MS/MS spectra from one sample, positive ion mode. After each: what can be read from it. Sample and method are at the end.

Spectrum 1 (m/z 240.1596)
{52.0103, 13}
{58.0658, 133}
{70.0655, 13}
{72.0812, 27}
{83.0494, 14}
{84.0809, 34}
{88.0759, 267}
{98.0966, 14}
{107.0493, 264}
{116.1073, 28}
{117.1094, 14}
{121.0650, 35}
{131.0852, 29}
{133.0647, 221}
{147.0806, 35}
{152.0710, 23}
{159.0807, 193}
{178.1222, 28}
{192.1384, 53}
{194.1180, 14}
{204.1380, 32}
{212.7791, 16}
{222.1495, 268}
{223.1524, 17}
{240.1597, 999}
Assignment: Ion C13H22NO3+, likely [M+H]+ of C13H21NO3; structure open. Estimated probability 0.99. Elutes at 0.5 min.
Assigned peaks: 240.1597 = C13H22NO3+ (precursor) | 222.1495 = C13H20NO2+ | 204.1380 = C13H18NO+ | 194.1180 = C11H16NO2+ | 192.1384 = C12H18NO+ | 178.1222 = C11H16NO+ | 159.0807 = C11H11O+ | 152.0710 = C8H10NO2+ | 147.0806 = C10H11O+ | 131.0852 = C10H11+ | 121.0650 = C8H9O+ | 116.1073 = C6H14NO+ | 107.0493 = C7H7O+ | 98.0966 = C6H12N+ | 88.0759 = C4H10NO+ | 84.0809 = C5H10N+ | 83.0494 = C5H7O+ | 72.0812 = C4H10N+ | 70.0655 = C4H8N+ | 58.0658 = C3H8N+

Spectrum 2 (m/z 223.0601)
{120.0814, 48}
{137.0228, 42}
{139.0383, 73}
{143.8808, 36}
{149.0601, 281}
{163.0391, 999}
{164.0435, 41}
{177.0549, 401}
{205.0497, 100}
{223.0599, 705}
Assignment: Ion C11H11O5+, likely [M+H]+ of C11H10O5; structure open. Estimated probability 0.84. Elutes at 0.5 min.
Assigned peaks: 223.0599 = C11H11O5+ (precursor) | 205.0497 = C11H9O4+ | 177.0549 = C10H9O3+ | 163.0391 = C9H7O3+ | 149.0601 = C9H9O2+ | 139.0383 = C7H7O3+ | 137.0228 = C7H5O3+

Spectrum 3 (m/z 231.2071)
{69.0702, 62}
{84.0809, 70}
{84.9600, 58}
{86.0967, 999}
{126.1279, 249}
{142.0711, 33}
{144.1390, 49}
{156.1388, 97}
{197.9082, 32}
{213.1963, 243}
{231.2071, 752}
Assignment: Level 3: related to the [M+H]+ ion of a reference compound, CC(=O)NCCCCCNC(C)CO, with +C2H4 (+28.0313 Da). Ion C12H27N2O2+, neutral C12H26N2O2. Treat the relationship as a lead only. Elutes at 0.6 min.
Assigned peaks: 231.2071 = C12H27N2O2+ (precursor) | 213.1963 = C12H25N2O+ | 156.1388 = C9H18NO+ | 144.1390 = C8H18NO+ | 126.1279 = C8H16N+ | 86.0967 = C5H12N+ | 84.0809 = C5H10N+ | 69.0702 = C5H9+

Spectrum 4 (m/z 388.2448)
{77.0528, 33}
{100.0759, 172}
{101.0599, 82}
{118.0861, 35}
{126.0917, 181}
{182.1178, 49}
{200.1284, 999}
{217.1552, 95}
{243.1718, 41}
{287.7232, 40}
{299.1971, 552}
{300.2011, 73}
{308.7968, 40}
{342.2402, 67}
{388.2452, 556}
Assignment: C18H34N3O6+ fits the precursor and fragments; [M+H]+ of C18H33N3O6. Structure not assigned. Elutes at 0.7 min.
Assigned peaks: 388.2452 = C18H34N3O6+ (precursor) | 342.2402 = C17H32N3O4+ | 299.1971 = C15H27N2O4+ | 217.1552 = C10H21N2O3+ | 200.1284 = C10H18NO3+ | 182.1178 = C10H16NO2+ | 126.0917 = C7H12NO+ | 101.0599 = C5H9O2+ | 100.0759 = C5H10NO+

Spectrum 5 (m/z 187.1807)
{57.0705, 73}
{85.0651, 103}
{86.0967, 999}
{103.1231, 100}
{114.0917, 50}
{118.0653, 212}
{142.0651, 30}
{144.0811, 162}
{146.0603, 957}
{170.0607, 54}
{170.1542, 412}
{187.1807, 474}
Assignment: Ion C10H23N2O+, likely [M+H]+ of C10H22N2O; structure open. Likely class: Carboximidic acids and derivatives. Estimated probability 0.99. Elutes at 0.9 min.
Assigned peaks: 187.1807 = C10H23N2O+ (precursor) | 170.1542 = C10H20NO+ | 114.0917 = C6H12NO+ | 103.1231 = C5H15N2+ | 86.0967 = C5H12N+ | 85.0651 = C5H9O+ | 57.0705 = C4H9+
Possible structures for C10H22N2O [M+H]+ (probability): C5:0 Cadaverine, CCCCC(=O)NCCCCCN (in silico): 8% | N-(5-aminopentyl)-3-methylbutanamide, CC(C)CC(=O)NCCCCCN (in silico): 4% | none of these: 88%

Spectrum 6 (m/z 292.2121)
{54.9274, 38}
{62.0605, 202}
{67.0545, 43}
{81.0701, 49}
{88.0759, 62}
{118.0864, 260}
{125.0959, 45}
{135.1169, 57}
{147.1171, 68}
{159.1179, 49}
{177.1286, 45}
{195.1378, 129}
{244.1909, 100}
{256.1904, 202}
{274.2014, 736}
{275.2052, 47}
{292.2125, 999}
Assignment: Formula only (level 4): C14H29NO5, [M+H]+. Elutes at 2.3 min.
Assigned peaks: 292.2125 = C14H30NO5+ (precursor) | 274.2014 = C14H28NO4+ | 256.1904 = C14H26NO3+ | 244.1909 = C13H26NO3+ | 195.1378 = C12H19O2+ | 177.1286 = C12H17O+ | 159.1179 = C12H15+ | 147.1171 = C11H15+ | 135.1169 = C10H15+ | 125.0959 = C8H13O+ | 118.0864 = C5H12NO2+ | 88.0759 = C4H10NO+ | 81.0701 = C6H9+ | 67.0545 = C5H7+ | 62.0605 = C2H8NO+

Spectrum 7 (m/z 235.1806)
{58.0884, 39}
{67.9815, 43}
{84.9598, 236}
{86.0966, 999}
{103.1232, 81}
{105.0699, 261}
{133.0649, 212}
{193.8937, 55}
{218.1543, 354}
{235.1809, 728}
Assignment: Ion C14H23N2O+, likely [M+H]+ of C14H22N2O; structure open. Estimated probability 0.96. Elutes at 2.3 min.
Assigned peaks: 235.1809 = C14H23N2O+ (precursor) | 218.1543 = C14H20NO+ | 133.0649 = C9H9O+ | 105.0699 = C8H9+ | 103.1232 = C5H15N2+ | 86.0966 = C5H12N+
Possible structures for C14H22N2O [M+H]+ (probability): N-(5-aminopentyl)-3-phenylpropanamide, NCCCCCNC(=O)CCc1ccccc1 (in silico): 13% | N-(5-aminopentyl)-2-(4-methylphenyl)acetamide, Cc1ccc(CC(=O)NCCCCCN)cc1: 4% | none of these: 83%

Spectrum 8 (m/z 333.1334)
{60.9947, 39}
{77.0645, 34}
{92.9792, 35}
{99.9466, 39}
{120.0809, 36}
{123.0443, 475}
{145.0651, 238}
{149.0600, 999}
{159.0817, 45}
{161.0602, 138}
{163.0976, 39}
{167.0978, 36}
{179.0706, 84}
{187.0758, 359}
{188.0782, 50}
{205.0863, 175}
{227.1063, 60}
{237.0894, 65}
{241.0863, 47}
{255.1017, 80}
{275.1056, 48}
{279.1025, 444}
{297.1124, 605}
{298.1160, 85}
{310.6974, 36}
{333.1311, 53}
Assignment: Composition C18H21O6+; not identified further. Estimated probability 1.00. Elutes at 2.6 min.
Assigned peaks: 333.1311 = C18H21O6+ (precursor) | 297.1124 = C18H17O4+ | 279.1025 = C18H15O3+ | 255.1017 = C16H15O3+ | 241.0863 = C15H13O3+ | 227.1063 = C15H15O2+ | 205.0863 = C12H13O3+ | 187.0758 = C12H11O2+ | 179.0706 = C10H11O3+ | 161.0602 = C10H9O2+ | 149.0600 = C9H9O2+ | 145.0651 = C10H9O+ | 123.0443 = C7H7O2+

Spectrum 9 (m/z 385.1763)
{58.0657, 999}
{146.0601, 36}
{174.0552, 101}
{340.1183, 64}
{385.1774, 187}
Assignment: Ion formula probably C21H25N2O5+. Estimated probability 0.79. Elutes at 2.7 min.
Assigned peaks: 385.1774 = C21H25N2O5+ (precursor) | 340.1183 = C19H18NO5+ | 174.0552 = C10H8NO2+ | 58.0657 = C3H8N+

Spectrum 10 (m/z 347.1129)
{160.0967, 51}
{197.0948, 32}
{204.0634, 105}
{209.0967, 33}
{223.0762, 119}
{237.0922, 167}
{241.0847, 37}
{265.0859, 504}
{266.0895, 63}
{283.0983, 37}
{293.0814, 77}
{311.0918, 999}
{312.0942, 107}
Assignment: Ion C18H19O7+, likely [M+H]+ of C18H18O7; structure open. Estimated probability 0.91. Elutes at 2.8 min.
Assigned peaks: 311.0918 = C18H15O5+ | 293.0814 = C18H13O4+ | 265.0859 = C17H13O3+ | 237.0922 = C16H13O2+ | 223.0762 = C15H11O2+
Possible structures for C18H18O7 [M+H]+ (probability): Icacenone, O=C1CC2C(CC3OC(=O)C4C3C23COC4(O)C(O)C3)c2occc21: 10% | O=C1OCC(C(O)c2ccc(O)c(O)c2)C1Cc1ccc(O)c(O)c1: 6% | O=C(O)CCCC1=C(CCCC(=O)O)C(=O)c2c(O)cccc2C1=O: 3% | none of these: 81%

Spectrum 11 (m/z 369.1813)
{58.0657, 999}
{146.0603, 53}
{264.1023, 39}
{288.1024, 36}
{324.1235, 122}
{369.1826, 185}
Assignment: Ion C21H25N2O4+, likely [M+H]+ of C21H24N2O4; structure open. Estimated probability 0.72. Elutes at 2.8 min.
Assigned peaks: 369.1826 = C21H25N2O4+ (precursor) | 324.1235 = C19H18NO4+ | 146.0603 = C9H8NO+ | 58.0657 = C3H8N+

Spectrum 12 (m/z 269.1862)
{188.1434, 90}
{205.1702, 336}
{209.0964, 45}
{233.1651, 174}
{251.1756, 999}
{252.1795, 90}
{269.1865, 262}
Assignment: Composition C14H25N2O3+; not identified further. Estimated probability 0.96. Elutes at 2.9 min.
Assigned peaks: 269.1865 = C14H25N2O3+ (precursor) | 251.1756 = C14H23N2O2+ | 233.1651 = C14H21N2O+ | 205.1702 = C13H21N2+ | 188.1434 = C13H18N+

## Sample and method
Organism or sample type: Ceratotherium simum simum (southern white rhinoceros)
MS platform: Q Exactive
Preparation in this study: Feces extracted with methanol-water (1:1); C18 reverse-phase UHPLC; Thermo Q Exactive, positive ESI, data-dependent LC-MS/MS.
Method: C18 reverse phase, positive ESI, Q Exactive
Extract: methanol-water (1:1)
Health: healthy
Material: feces
Sex: female
Dataset: SD Zoo - Rhino fecal samples 2019
